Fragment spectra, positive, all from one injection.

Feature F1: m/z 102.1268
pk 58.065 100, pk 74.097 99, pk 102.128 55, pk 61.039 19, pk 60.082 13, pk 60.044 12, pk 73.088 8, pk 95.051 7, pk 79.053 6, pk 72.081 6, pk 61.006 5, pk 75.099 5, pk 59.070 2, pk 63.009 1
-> Fragments: 74.097 C4H12N+, 72.081 C4H10N+, 58.065 C3H8N+. Ion C6H16N+, likely [M+H]+ of C6H15N; structure open. RT = 22.8 min.
Chance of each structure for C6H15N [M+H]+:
Triethylamine, CCN(CC)CC: 53%
other: 47%

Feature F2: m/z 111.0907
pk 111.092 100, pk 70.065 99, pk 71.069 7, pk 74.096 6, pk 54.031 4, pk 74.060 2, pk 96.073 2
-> The ion is C6H11N2+. RT = 23.1 min

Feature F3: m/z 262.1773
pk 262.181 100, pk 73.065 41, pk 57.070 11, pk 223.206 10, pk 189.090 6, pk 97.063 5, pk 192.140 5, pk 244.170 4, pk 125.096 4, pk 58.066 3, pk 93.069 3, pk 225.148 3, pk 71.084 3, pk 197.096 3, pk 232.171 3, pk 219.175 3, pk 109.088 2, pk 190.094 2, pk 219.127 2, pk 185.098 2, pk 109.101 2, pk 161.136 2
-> Main product ions: 244.170 C16H22NO+, 219.175 C15H23O+, 125.096 C8H13O+, 73.065 C4H9O+, 58.066 C3H8N+, 57.070 C4H9+. The ion is C16H24NO2+. RT = 23.3 min

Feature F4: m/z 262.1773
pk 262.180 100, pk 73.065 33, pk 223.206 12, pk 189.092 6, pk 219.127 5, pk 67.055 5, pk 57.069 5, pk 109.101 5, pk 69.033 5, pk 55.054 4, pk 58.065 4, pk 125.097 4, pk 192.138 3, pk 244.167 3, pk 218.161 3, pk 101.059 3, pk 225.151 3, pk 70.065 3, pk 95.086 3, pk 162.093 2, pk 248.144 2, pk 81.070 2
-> Fragment formulas: 109.101 C8H13+, 73.065 C4H9O+, 67.055 C5H7+, 57.069 C4H9+. The ion is C16H24NO2+. RT = 23.3 min

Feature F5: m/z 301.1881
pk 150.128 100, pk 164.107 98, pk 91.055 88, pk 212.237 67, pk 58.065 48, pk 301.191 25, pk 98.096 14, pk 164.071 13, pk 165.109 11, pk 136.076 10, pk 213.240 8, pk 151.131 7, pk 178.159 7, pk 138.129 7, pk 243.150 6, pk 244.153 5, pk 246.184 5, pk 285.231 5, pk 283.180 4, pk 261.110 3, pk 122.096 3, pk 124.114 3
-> Fragment formulas: 164.107 C10H14NO+, 150.128 C10H16N+, 91.055 C7H7+, 58.065 C3H8N+. C18H25N2O2+ fits the precursor and fragments; [M+H]+ of C18H24N2O2. Structure not assigned. RT = 23.5 min

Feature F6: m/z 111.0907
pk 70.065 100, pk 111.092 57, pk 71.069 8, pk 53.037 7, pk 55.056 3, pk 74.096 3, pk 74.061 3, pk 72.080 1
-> The ion is C6H11N2+. RT = 23.5 min

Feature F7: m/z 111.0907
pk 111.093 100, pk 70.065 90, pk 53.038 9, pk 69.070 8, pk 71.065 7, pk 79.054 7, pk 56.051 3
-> Fragment formulas: 70.065 C4H8N+, 69.070 C5H9+, 53.038 C4H5+. The ion is C6H11N2+. RT = 23.9 min

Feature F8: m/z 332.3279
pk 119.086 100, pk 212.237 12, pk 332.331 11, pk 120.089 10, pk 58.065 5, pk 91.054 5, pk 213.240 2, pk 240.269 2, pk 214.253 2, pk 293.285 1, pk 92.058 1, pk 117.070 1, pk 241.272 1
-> Assigned ions: 212.237 C14H30N+, 119.086 C9H11+, 91.054 C7H7+, 58.065 C3H8N+. The ion is C23H42N+. RT = 24.0 min

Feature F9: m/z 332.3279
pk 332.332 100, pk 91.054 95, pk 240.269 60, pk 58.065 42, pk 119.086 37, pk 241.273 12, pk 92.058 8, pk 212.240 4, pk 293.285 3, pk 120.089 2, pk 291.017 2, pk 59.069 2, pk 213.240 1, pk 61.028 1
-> Fragment formulas: 240.269 C16H34N+, 119.086 C9H11+, 91.054 C7H7+, 58.065 C3H8N+. [M]+ of C23H42N: Benzyl-dimethyl-tetradecylammonium, CCCCCCCCCCCCCC[N+](C)(C)Cc1ccccc1, or an isomer much like it. RT = 24.5 min.
Chance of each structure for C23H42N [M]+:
Benzyl-dimethyl-tetradecylammonium, CCCCCCCCCCCCCC[N+](C)(C)Cc1ccccc1: 95%
other: 5%

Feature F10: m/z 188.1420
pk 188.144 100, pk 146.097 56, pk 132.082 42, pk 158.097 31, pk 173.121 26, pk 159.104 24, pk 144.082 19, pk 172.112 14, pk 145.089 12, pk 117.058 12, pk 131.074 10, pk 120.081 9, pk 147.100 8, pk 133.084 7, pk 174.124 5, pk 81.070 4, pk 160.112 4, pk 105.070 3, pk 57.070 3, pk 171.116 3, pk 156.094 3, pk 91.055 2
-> Main product ions: 158.097 C11H12N+, 146.097 C10H12N+, 132.082 C9H10N+. Ion C13H18N+, likely [M+H]+ of C13H17N; structure open. RT = 24.7 min

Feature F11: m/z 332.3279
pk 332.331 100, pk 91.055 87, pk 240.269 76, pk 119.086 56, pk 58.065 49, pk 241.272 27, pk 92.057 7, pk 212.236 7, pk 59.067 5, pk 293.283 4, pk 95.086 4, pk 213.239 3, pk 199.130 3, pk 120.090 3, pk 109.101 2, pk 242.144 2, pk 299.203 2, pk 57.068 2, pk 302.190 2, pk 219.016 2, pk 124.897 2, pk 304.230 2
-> Peaks explained: 240.269 C16H34N+, 119.086 C9H11+, 91.055 C7H7+. [M]+ of C23H42N: Benzyl-dimethyl-tetradecylammonium, CCCCCCCCCCCCCC[N+](C)(C)Cc1ccccc1, or an isomer much like it. Likely class: Benzene and substituted derivatives. RT = 24.8 min.
Chance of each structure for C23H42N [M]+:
Benzyl-dimethyl-tetradecylammonium, CCCCCCCCCCCCCC[N+](C)(C)Cc1ccccc1: 92%
other: 8%

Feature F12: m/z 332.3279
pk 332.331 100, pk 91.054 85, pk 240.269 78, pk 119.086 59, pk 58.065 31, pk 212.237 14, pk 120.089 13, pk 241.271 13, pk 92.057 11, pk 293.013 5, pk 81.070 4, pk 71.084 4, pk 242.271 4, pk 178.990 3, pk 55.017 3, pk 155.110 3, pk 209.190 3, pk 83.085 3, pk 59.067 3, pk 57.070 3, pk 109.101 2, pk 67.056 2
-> The ion is C23H42N+. Likely class: Benzene and substituted derivatives. RT = 24.8 min

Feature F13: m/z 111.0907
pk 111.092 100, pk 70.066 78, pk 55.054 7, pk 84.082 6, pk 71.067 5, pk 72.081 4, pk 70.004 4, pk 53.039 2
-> Fragments: 72.081 C4H10N+, 70.066 C4H8N+, 55.054 C4H7+. The ion is C6H11N2+. RT = 24.9 min

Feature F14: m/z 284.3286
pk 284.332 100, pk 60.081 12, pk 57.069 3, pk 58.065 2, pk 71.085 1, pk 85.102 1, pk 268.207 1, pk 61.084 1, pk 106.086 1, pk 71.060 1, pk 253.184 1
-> Main product ions: 60.081 C3H10N+, 58.065 C3H8N+. Ion C19H42N+, likely [M]+ of C19H42N; structure open. RT = 25.2 min.
Chance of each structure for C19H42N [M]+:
cetrimonium, CCCCCCCCCCCCCCCC[N+](C)(C)C: 17%
other: 83%

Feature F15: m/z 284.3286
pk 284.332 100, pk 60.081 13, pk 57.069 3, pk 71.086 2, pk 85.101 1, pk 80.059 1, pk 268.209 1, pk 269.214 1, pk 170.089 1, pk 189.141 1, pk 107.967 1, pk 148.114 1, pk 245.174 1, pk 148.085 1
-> Peaks explained: 71.086 C5H11+, 60.081 C3H10N+, 57.069 C4H9+. Ion C19H42N+, likely [M]+ of C19H42N; structure open. RT = 25.2 min.
Chance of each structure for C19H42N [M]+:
cetrimonium, CCCCCCCCCCCCCCCC[N+](C)(C)C: 17%
other: 83%

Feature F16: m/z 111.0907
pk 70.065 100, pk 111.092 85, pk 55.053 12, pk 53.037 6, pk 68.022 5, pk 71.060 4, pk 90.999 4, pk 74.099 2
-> The ion is C6H11N2+. RT = 25.3 min

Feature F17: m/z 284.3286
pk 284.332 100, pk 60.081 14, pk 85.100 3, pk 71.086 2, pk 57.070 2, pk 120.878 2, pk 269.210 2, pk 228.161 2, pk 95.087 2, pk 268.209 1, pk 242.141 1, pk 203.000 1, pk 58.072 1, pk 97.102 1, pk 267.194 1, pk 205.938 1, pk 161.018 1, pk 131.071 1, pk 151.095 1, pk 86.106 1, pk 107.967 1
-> Main product ions: 71.086 C5H11+, 60.081 C3H10N+, 57.070 C4H9+. The ion is C19H42N+. Likely class: Organonitrogen compounds. RT = 25.6 min

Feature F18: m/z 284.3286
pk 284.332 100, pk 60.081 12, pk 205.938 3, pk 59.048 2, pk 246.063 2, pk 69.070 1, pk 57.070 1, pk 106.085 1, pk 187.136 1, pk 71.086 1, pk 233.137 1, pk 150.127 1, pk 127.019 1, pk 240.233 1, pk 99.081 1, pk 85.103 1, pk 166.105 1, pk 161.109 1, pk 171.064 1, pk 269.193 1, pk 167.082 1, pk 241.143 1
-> Peaks explained: 71.086 C5H11+, 69.070 C5H9+, 60.081 C3H10N+, 57.070 C4H9+. The ion is C19H42N+. RT = 25.7 min

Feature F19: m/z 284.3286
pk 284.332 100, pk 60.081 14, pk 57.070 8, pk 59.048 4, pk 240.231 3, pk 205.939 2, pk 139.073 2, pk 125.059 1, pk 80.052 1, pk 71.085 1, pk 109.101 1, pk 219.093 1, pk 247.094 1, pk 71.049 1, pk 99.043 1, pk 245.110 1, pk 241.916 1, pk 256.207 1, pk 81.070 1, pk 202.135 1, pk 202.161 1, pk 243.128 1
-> Fragment formulas: 71.085 C5H11+, 60.081 C3H10N+, 57.070 C4H9+. The ion is C19H42N+. RT = 26.1 min

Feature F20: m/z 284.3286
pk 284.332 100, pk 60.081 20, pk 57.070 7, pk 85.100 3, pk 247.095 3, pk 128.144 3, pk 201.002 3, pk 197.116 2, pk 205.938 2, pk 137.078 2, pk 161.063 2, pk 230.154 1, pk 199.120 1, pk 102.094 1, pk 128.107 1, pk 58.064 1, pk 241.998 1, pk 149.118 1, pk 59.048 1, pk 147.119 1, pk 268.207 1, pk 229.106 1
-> Fragments: 60.081 C3H10N+, 57.070 C4H9+. The ion is C19H42N+. RT = 26.2 min

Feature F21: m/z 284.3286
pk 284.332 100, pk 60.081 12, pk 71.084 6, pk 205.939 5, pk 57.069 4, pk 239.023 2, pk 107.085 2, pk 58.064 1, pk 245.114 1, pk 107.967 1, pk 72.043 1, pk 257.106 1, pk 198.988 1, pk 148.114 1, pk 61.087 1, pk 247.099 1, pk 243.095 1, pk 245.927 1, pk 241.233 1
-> Assigned ions: 60.081 C3H10N+, 57.069 C4H9+. The ion is C19H42N+. RT = 26.2 min

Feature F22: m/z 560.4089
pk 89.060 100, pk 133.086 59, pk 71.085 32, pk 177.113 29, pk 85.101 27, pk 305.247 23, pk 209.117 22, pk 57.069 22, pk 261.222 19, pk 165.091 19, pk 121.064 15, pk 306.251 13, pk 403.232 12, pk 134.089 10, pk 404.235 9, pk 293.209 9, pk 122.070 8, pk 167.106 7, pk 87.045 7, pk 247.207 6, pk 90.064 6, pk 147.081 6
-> Peaks explained: 305.247 C20H33O2+, 261.222 C18H29O+, 209.117 C12H17O3+, 85.101 C6H13+, 71.085 C5H11+, 57.069 C4H9+. Ion C30H58NO8+, likely [M+NH4]+ of C30H54O8; structure open. RT = 28.1 min.
Chance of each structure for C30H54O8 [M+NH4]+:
CCCCCCCCCCc1ccc(OCCOCCOCCOCCOCCOCCOCCO)cc1 (in silico): 12%
other: 88%

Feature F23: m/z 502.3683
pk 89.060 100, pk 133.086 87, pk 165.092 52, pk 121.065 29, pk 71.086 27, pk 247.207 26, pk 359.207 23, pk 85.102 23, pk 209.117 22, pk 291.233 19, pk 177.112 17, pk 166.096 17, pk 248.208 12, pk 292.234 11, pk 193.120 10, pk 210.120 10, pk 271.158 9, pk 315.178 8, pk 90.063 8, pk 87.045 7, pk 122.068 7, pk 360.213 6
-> Fragment formulas: 165.092 C10H13O2+, 121.065 C8H9O+. Ion C27H52NO7+, likely [M+NH4]+ of C27H48O7; structure open. RT = 28.2 min.
Chance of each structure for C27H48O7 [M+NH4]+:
CCCCCCC(C)(C)c1ccc(OCCOCCOCCOCCOCCOCCO)cc1: 8%
CCCCCCCCCc1ccc(OCCOCCOCCOCCOCCOCCO)cc1: 6%
other: 86%

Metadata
Sample origin: Streptomyces sp.
Study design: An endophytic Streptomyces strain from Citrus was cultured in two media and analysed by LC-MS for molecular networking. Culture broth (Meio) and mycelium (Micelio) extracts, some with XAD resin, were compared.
Strain: CBMAI 2043
Material: mycelium
Dataset: Endophytic Streptomyces sp. CBMAI 2043
Tags: Streptomyces, endophytic, Citrus
Accession: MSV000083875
